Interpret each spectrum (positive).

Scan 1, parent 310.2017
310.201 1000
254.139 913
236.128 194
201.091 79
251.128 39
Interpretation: [M+H]+, C17H27NO4, CC(C)(C)NCC(O)COc1cccc2c1CC(O)C(O)C2, nadolol [level 2]. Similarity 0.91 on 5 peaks. Observed at 2.8 min.
Annotated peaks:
  m/z 310.201 C17H28NO4+ (precursor)
  m/z 254.139 C13H20NO4+ loss of C4H8
  m/z 236.128 C13H18NO3+ loss of C4H10O

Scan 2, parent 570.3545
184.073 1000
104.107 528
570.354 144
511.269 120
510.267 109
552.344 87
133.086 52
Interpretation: [M+H]+ of LPC 22:5, C30H52NO7P. (p = 0.91). Observed at 7.2 min.
Annotated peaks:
  m/z 570.354 C30H53NO7P+ (precursor)
  m/z 552.344 C30H51NO6P+ loss of H2O
  m/z 184.073 C5H15NO4P+
  m/z 104.107 C5H14NO+

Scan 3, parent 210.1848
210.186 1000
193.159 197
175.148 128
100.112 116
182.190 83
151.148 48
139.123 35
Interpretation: The ion is C13H24NO+. (p = 0.99). Observed at 8.3 min.
Annotated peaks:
  m/z 210.186 C13H24NO+ (precursor)
  m/z 193.159 C13H21O+ loss of NH3
  m/z 182.190 C12H24N+ loss of CO
  m/z 175.148 C13H19+ loss of H2O + NH3
  m/z 151.148 C11H19+ loss of C2H5NO
  m/z 100.112 C6H14N+

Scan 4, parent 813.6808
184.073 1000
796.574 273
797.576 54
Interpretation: Level 3: SM 42:2;O2 | C47H93N2O6P | [M+H]+. Observed at 22.5 min.
Annotated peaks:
  m/z 184.073 C5H15NO4P+

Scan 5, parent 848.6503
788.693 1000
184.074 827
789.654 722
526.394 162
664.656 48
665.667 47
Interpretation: Level 3: PC O-42:6 | C50H90NO7P | [M+H]+. Observed at 22.6 min.
Annotated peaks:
  m/z 789.654 C49H90O5P+ loss of CHNO2

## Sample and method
Source: Homo sapiens
Sample metadata: material: plasma; extract: modified Folch chloroform/methanol; method: LC-MS positive mode, Orbitrap Velos, CSH column
Title: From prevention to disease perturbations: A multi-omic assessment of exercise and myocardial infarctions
